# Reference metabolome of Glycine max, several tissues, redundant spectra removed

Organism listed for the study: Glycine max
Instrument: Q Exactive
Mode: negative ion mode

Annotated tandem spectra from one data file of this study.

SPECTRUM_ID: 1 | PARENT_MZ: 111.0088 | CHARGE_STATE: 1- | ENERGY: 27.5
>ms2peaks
51.999=0.013
55.019=0.069 = C3H3O- (C2O2 lost)
67.019=0.362 = C4H3O- (CO2 lost)
78.959=0.343
83.014=0.149 = C4H3O2- (CO lost)
83.120=0.012
85.029=0.024
111.009=1.000 = C5H3O3- precursor
Call: Ion C5H3O3-, likely [M-H]- of C5H4O3; structure open. (p = 0.99).
Ranked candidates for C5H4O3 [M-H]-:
- O=C1C=CC(=CO)O1 (in silico), p=0.14
- 3-hydroxy-2H-pyran-2-one, O=c1occcc1O, p=0.08
- Citraconic anhydride, CC1=CC(=O)OC1=O, p=0.05
- other, p=0.73

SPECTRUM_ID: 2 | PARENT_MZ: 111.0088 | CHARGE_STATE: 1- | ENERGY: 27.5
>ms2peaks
55.019=0.090 = C3H3O- (C2O2 lost)
67.019=0.345 = C4H3O- (CO2 lost)
78.959=0.247
83.014=0.176 = C4H3O2- (CO lost)
85.029=0.023
111.009=1.000 = C5H3O3- precursor
Call: Ion C5H3O3-, likely [M-H]- of C5H4O3; structure open. (p = 0.99).
Ranked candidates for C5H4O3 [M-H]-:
- O=C1C=CC(=CO)O1 (in silico), p=0.14
- 3-hydroxy-2H-pyran-2-one, O=c1occcc1O, p=0.08
- Citraconic anhydride, CC1=CC(=O)OC1=O, p=0.05
- other, p=0.73

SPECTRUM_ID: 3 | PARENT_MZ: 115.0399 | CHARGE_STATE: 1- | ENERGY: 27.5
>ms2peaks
71.014=0.186 = C3H3O2- (C2H4O lost)
81.028=0.035
87.045=0.089 = C4H7O2- (CO lost)
88.048=0.035
115.040=1.000 = C5H7O3- precursor
Call: Ion C5H7O3-, likely [M-H]- of C5H8O3; structure open. (p = 0.97).
Ranked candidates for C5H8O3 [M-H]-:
- 2-Oxopentanoic acid, CCCC(=O)C(=O)O, p=0.36
- 4-hydroxy-3-oxopentanal, CC(O)C(=O)CC=O, p=0.08
- allyl lactate, C=COC(=O)C(C)O, p=0.07
- 2,3-dimethyloxirane-2-carboxylic acid, CC1OC1(C)C(=O)O, p=0.04
- 4-hydroxy-2-oxopentanal, CC(O)CC(=O)C=O (in silico), p=0.03
- other, p=0.42

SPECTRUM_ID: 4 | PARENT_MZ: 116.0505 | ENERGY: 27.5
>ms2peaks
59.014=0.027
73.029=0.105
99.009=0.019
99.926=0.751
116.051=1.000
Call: Unknown.

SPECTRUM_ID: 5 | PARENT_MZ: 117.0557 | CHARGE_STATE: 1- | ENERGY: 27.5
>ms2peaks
59.014=0.347 = C2H3O2- (C3H6O lost)
71.050=0.343 = C4H7O- (CH2O2 lost)
73.029=1.000 = C3H5O2- (C2H4O lost)
99.009=0.066
99.045=0.022
99.926=0.429
100.926=0.041
117.056=0.349 = C5H9O3- precursor
Call: The ion is C5H9O3-. (p = 1.00)

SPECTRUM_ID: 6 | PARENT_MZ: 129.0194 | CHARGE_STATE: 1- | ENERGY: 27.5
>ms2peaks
58.030=0.041
68.998=1.000 = C3HO2- (C2H4O2 lost)
70.002=0.023
71.014=0.029 = C3H3O2- (C2H2O2 lost)
73.029=0.030 = C3H5O2- (C2O2 lost)
85.030=0.268 = C4H5O2- (CO2 lost)
88.040=0.059
101.025=0.045 = C4H5O3- (CO lost)
129.019=0.123 = C5H5O4- precursor
Call: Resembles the [M-H]- spectrum of Ascorbic acid (O=C1OC(C(O)CO)C(O)=C1O, m/z 175.0248); the precursor differs by -CH2O2. So [M-H]- of C5H6O4. The scaffold is a hypothesis.

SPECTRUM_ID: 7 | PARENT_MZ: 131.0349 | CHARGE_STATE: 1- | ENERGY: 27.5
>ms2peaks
87.045=1.000 = C4H7O2- (CO2 lost)
88.040=0.023
88.048=0.028
113.025=0.066 = C5H5O3- (H2O lost)
131.035=0.225 = C5H7O4- precursor
Call: Ion C5H7O4-, likely [M-H]- of C5H8O4; structure open. Likely class: Fatty Acyls. (p = 1.00).
Ranked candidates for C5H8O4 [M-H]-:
- Methylsuccinic acid, CC(CC(=O)O)C(=O)O, p=0.33
- Glutaric acid, O=C(O)CCCC(=O)O, p=0.16
- other, p=0.51

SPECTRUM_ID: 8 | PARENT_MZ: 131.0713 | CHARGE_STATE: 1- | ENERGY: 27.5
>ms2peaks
73.030=0.030
85.066=1.000 = C5H9O- (CH2O2 lost)
86.069=0.023
131.071=0.674 = C6H11O3- precursor
Call: The ion is C6H11O3-. Likely class: Fatty Acyls. (p = 1.00)
